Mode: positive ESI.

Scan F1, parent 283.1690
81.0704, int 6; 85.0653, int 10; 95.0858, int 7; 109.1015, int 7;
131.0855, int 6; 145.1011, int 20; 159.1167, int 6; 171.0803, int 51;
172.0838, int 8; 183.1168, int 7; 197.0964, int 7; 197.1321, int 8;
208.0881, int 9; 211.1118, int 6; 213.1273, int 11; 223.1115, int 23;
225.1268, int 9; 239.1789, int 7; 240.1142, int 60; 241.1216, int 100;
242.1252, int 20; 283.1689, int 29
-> Peaks explained: 241.1216 C16H17O2+, 171.0803 C12H11O+. Composition C19H23O2+; not identified further. (p = 1.00). It comes off at 8.5 min.
Chance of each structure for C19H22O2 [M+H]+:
- 7% 12-hydroxy-1-oxo-20-norabieta-5(10),6,8,11,13-pentaene, CC(C)c1cc2ccc3c(c2cc1O)C(=O)CCC3(C)C
- 5% CC1=C2C=Cc3c(ccc(C(C)C)c3O)C2(C)CCC1=O (in silico)
- 88% something else

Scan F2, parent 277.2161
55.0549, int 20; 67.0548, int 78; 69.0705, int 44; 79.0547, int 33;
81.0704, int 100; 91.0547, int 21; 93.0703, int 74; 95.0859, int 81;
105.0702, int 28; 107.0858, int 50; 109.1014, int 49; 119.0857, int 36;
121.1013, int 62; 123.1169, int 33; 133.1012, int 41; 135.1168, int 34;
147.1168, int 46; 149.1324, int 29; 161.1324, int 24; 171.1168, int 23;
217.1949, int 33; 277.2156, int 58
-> Composition C18H29O2+; not identified further. (p = 1.00). It comes off at 8.5 min.

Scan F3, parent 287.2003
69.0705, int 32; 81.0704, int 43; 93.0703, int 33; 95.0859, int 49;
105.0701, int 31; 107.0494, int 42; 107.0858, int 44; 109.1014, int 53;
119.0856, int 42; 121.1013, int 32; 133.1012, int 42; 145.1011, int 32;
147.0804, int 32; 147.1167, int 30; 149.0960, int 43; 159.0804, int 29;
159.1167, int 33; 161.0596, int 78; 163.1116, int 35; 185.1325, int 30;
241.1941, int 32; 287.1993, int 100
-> Composition C19H27O2+; not identified further. (p = 1.00). It comes off at 8.5 min.

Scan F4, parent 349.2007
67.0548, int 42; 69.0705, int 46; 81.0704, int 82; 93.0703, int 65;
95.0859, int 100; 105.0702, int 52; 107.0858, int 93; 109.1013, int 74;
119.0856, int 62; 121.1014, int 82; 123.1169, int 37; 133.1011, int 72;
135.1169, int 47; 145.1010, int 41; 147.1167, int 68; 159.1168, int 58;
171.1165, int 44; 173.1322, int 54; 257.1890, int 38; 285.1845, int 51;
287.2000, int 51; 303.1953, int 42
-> Likely formula C20H28O5 ([M+H]+, ion C20H29O5+). (p = 0.85). It comes off at 8.5 min.

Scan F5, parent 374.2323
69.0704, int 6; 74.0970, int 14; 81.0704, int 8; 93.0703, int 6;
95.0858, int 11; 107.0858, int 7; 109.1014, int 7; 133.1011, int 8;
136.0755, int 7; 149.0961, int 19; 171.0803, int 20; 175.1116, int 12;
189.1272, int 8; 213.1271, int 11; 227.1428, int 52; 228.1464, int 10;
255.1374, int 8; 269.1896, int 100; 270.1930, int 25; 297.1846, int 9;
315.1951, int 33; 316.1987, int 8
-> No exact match. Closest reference: a known compound, C=CC1(C)C=C2C(O)CC3C(C)(C(=O)O)CCCC3(C)C2CC1 ([M+CH3CN+H]+ 360.2533), shifted by +13.9793 (+O -H2). 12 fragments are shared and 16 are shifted. That gives C20H28O4 ([M+CH3CN+H]+). The formula is firmer than the structure. It comes off at 8.5 min.

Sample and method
Source given for the study: environmental samples
Mass spectrometer: Q Exactive HF
Preparation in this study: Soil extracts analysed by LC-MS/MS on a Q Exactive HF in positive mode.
Material: forest soil
Method: positive mode LC-MS/MS, Q Exactive HF
Setting: forest
Data set: Tuebingen Forest Soil Meta-Metabolome
Keywords: Soil, Meta-Metabolome
